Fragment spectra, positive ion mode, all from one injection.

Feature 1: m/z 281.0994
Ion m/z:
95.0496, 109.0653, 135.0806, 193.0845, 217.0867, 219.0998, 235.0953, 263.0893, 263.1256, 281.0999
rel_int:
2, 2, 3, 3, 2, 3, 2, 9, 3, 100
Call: Ion C12H18NaO6+, likely [M+Na]+ of C12H18O6; structure open. Retention time: 109 s.
Annotated peaks: 95.0496: C6H7O+; 109.0653: C7H9O+; 193.0845: C9H14NaO3+; 219.0998: C11H16NaO3+; 235.0953: C11H16NaO4+; 263.0893: C12H16NaO5+; 281.0999: precursor

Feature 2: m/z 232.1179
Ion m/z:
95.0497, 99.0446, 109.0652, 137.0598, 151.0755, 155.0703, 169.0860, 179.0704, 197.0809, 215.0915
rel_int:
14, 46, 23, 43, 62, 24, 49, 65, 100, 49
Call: Ion C10H18NO5+, likely [M+NH4]+ of C10H14O5; structure open. Retention time: 110 s.
Annotated peaks: 95.0497: C6H7O+; 99.0446: C5H7O2+; 109.0652: C7H9O+; 137.0598: C8H9O2+; 151.0755: C9H11O2+; 155.0703: C8H11O3+; 169.0860: C9H13O3+; 179.0704: C10H11O3+; 197.0809: C10H13O4+; 215.0915: C10H15O5+

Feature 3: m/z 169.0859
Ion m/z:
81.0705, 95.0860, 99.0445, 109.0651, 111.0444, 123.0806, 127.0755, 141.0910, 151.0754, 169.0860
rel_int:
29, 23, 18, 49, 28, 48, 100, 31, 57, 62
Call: The ion is C9H13O3+. Retention time: 111 s.
Annotated peaks: 81.0705: C6H9+; 95.0860: C7H11+; 99.0445: C5H7O2+; 109.0651: C7H9O+; 111.0444: C6H7O2+; 127.0755: C7H11O2+; 141.0910: C8H13O2+; 151.0754: C9H11O2+; 169.0860: precursor

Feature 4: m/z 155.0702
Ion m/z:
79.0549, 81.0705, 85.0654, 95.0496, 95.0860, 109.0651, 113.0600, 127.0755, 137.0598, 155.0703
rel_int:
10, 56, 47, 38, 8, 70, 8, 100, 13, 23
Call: The ion is C8H11O3+. Retention time: 112 s.
Annotated peaks: 79.0549: C6H7+; 81.0705: C6H9+; 85.0654: C5H9O+; 95.0496: C6H7O+; 109.0651: C7H9O+; 113.0600: C6H9O2+; 127.0755: C7H11O2+; 137.0598: C8H9O2+; 155.0703: precursor

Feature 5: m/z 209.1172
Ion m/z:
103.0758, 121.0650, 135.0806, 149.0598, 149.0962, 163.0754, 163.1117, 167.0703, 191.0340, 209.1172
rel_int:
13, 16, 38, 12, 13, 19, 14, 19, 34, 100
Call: The ion is C12H17O3+. Retention time: 112 s.
Annotated peaks: 103.0758: C5H11O2+; 121.0650: C8H9O+; 149.0598: C9H9O2+; 163.0754: C10H11O2+; 163.1117: C11H15O+; 167.0703: C9H11O3+; 209.1172: precursor

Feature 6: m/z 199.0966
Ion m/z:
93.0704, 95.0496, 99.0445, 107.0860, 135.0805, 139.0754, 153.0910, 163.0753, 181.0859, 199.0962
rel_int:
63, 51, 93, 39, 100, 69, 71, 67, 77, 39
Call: Ion C10H15O4+, likely [M+H]+ of C10H14O4; structure open. Retention time: 113 s.
Annotated peaks: 93.0704: C7H9+; 95.0496: C6H7O+; 99.0445: C5H7O2+; 107.0860: C8H11+; 139.0754: C8H11O2+; 153.0910: C9H13O2+; 163.0753: C10H11O2+; 181.0859: C10H13O3+; 199.0962: precursor

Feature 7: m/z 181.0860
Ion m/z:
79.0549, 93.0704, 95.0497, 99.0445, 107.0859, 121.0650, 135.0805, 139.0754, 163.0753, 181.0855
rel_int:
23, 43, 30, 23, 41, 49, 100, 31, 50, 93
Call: The ion is C10H13O3+. Retention time: 113 s.
Annotated peaks: 79.0549: C6H7+; 93.0704: C7H9+; 95.0497: C6H7O+; 99.0445: C5H7O2+; 107.0859: C8H11+; 121.0650: C8H9O+; 139.0754: C8H11O2+; 163.0753: C10H11O2+; 181.0855: precursor

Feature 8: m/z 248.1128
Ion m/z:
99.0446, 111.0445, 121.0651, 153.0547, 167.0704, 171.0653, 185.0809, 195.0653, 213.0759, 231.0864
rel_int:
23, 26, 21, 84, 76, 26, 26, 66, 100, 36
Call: Ion C10H18NO6+, likely [M+NH4]+ of C10H14O6; structure open. Retention time: 114 s.
Annotated peaks: 99.0446: C5H7O2+; 111.0445: C6H7O2+; 121.0651: C8H9O+; 153.0547: C8H9O3+; 167.0704: C9H11O3+; 171.0653: C8H11O4+; 185.0809: C9H13O4+; 195.0653: C10H11O4+; 213.0759: C10H13O5+; 231.0864: C10H15O6+

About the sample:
Source given for the study: Lingulodinium
Mass spectrometer: Q Exactive
Preparation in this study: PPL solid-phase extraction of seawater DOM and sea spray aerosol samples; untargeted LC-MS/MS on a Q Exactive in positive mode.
Sample: method: positive mode; setting: coastal pier, red tide bloom; material: sea spray aerosol (PPL extracted)
Project: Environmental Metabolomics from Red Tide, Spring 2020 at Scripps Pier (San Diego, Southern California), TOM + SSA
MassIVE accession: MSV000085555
